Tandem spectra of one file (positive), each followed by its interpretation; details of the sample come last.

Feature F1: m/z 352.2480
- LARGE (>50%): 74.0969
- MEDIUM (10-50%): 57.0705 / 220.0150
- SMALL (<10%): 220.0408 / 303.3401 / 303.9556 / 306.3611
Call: Ion formula C20H34NO4+; adduct and structure open. (p = 0.92). Observed at 339 s.
Assigned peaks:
  74.0969: C4H12N+
  57.0705: C4H9+

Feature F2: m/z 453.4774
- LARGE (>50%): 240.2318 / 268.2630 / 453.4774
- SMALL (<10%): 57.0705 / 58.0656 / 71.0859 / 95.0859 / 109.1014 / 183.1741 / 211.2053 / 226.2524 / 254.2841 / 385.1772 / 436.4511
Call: Likely formula C29H60N2O ([M+H]+, ion C29H61N2O+). Class: Fatty Acyls. (p = 0.81). Observed at 340 s.
Assigned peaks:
  453.4774: C29H61N2O+ precursor
  436.4511: C29H58NO+ (loss of NH3)
  268.2630: C17H34NO+
  240.2318: C15H30NO+
  95.0859: C7H11+
  71.0859: C5H11+
  57.0705: C4H9+

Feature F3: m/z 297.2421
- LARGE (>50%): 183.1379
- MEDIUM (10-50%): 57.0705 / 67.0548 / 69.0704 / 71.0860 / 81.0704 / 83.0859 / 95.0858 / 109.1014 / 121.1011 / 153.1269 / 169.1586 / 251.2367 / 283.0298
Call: Ion formula C18H33O3+; adduct and structure open. (p = 1.00). Observed at 341 s.
Assigned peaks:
  251.2367: C17H31O+ (loss of CH2O2)
  183.1379: C11H19O2+
  169.1586: C11H21O+
  153.1269: C10H17O+
  121.1011: C9H13+
  109.1014: C8H13+
  95.0858: C7H11+
  83.0859: C6H11+
  81.0704: C6H9+
  71.0860: C5H11+
  69.0704: C5H9+
  67.0548: C5H7+
  57.0705: C4H9+

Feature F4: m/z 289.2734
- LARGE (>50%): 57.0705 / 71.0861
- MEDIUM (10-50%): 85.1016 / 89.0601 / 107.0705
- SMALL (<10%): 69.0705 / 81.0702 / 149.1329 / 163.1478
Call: Likely formula C17H36O3 ([M+H]+, ion C17H37O3+). Class: Organooxygen compounds. (p = 0.98). Observed at 342 s.
Chance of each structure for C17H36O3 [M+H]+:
  27% 2-(2-tridecoxyethoxy)ethanol, CCCCCCCCCCCCCOCCOCCO
  73% none of these
Assigned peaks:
  107.0705: C4H11O3+
  85.1016: C6H13+
  71.0861: C5H11+
  57.0705: C4H9+

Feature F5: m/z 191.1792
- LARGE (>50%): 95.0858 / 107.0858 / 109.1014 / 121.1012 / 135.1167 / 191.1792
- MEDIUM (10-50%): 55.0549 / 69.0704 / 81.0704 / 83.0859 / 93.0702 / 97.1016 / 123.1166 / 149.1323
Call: Ion formula C14H23+; adduct and structure open. (p = 1.00). Observed at 335 s.
Assigned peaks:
  191.1792: C14H23+ precursor
  149.1323: C11H17+ (loss of C3H6)
  135.1167: C10H15+ (loss of C4H8)
  123.1166: C9H15+ (loss of C5H8)
  121.1012: C9H13+ (loss of C5H10)
  109.1014: C8H13+ (loss of C6H10)
  107.0858: C8H11+ (loss of C6H12)
  97.1016: C7H13+ (loss of C7H10)
  95.0858: C7H11+ (loss of C7H12)
  93.0702: C7H9+ (loss of C7H14)
  83.0859: C6H11+
  81.0704: C6H9+
  69.0704: C5H9+
  55.0549: C4H7+

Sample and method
Sample origin: Streptomyces sp.
MS platform: Q Exactive HF
Study design: Non-targeted metabolomics of extracts from Streptomyces isolates, intended for natural product discovery in a teaching class. Extracts of several isolates are compared with a media blank and a QC mix.
Title: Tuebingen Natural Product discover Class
